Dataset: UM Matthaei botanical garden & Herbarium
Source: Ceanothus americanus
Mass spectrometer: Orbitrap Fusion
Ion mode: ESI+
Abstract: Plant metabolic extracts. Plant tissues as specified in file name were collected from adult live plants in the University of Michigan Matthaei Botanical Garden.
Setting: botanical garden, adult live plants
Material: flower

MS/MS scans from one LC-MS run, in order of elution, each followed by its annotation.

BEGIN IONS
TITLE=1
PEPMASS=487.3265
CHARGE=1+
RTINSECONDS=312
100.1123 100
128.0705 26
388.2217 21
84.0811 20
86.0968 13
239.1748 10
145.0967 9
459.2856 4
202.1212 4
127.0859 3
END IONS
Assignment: Ion C27H43N4O4+, likely [M+H]+ of C27H42N4O4; structure open. Confidence 0.96.

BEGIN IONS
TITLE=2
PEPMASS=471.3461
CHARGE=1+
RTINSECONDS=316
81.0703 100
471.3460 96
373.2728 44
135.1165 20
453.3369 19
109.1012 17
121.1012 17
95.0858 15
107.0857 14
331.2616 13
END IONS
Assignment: Ion formula C30H47O4+; adduct and structure open. Confidence 1.00.

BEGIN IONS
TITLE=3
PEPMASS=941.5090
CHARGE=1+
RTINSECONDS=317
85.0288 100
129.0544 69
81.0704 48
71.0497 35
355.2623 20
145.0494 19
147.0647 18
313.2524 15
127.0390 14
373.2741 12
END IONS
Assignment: Ion C48H77O18+, likely [M+H]+ of C48H76O18; structure open. Confidence 0.97.

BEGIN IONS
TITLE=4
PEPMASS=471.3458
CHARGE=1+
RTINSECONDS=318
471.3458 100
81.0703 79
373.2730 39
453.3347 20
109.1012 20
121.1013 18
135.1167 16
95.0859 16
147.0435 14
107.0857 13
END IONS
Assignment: Ion formula C30H47O4+; adduct and structure open. Confidence 1.00.

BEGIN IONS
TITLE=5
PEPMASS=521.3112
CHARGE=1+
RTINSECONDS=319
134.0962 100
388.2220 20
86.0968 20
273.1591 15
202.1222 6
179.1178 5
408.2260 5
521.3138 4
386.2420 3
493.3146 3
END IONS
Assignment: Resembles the [M+H]+ spectrum of cyFLLY-dc (CC(C)CC1NC(=O)C(NC(=O)C(N)Cc2ccccc2)C(C(C)C)Oc2ccc(cc2)C=CNC1=O, m/z 507.2966); the precursor differs by +CH2. So [M+H]+ of C30H40N4O4. Probably one more CH2 (methylated form or homolog); the site is not known. The scaffold is a hypothesis.

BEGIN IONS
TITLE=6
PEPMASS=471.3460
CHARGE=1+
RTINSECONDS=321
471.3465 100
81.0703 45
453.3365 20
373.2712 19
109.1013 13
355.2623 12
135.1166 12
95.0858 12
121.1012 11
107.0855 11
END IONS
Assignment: Ion formula C30H47O4+; adduct and structure open. Confidence 1.00.

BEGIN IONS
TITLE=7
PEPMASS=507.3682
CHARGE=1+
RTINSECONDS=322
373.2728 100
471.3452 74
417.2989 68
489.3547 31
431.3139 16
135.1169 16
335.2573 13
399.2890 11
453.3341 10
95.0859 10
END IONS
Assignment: Ion formula C30H51O6+; adduct and structure open. Confidence 1.00.

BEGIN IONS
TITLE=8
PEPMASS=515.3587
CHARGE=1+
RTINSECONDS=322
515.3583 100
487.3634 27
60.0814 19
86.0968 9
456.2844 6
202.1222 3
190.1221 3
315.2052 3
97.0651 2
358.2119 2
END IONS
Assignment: Peaks explained: 487.3634 C28H47N4O3+, 456.2844 C26H38N3O4+, 86.0968 C5H12N+, 60.0814 C3H10N+. Ion formula C29H47N4O4+; adduct and structure open. Likely class: Carboxylic acids and derivatives. Confidence 0.97.
Ranked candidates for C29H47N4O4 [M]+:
CC(C)CC1NC(=O)C(NC(=O)C(CC(C)C)[N+](C)(C)C)C(C(C)C)Oc2ccc(cc2)C=CNC1=O, p=13%
something else, p=87%

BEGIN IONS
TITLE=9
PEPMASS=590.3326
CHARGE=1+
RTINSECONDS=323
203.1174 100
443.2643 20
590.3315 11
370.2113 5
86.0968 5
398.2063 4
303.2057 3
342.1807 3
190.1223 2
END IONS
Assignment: Ion C33H44N5O5+, likely [M+H]+ of C33H43N5O5; structure open. Likely class: Carboxylic acids and derivatives. Confidence 0.96.

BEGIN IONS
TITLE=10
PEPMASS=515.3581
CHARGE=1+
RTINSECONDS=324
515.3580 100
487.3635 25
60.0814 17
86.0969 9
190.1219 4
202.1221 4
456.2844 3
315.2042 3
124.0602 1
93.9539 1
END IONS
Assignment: Assigned ions: 487.3635 C28H47N4O3+, 190.1219 C12H16NO+, 86.0969 C5H12N+, 60.0814 C3H10N+. Ion formula C29H47N4O4+; adduct and structure open. Likely class: Carboxylic acids and derivatives. Confidence 0.97.
Ranked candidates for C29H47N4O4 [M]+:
CC(C)CC1NC(=O)C(NC(=O)C(CC(C)C)[N+](C)(C)C)C(C(C)C)Oc2ccc(cc2)C=CNC1=O, p=13%
something else, p=87%

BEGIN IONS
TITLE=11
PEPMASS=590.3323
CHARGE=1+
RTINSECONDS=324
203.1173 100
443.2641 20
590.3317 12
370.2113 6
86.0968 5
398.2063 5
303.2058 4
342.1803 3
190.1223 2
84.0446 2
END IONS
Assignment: Assigned ions: 443.2641 C24H35N4O4+, 370.2113 C21H28N3O3+, 203.1173 C12H15N2O+, 86.0968 C5H12N+. Ion C33H44N5O5+, likely [M+H]+ of C33H43N5O5; structure open. Likely class: Carboxylic acids and derivatives. Confidence 0.96.

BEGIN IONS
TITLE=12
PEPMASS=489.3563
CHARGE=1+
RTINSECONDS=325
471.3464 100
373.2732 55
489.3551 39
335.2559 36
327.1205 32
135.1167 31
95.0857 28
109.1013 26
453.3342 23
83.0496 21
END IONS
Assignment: Ion formula C30H49O5+; adduct and structure open. Confidence 1.00.
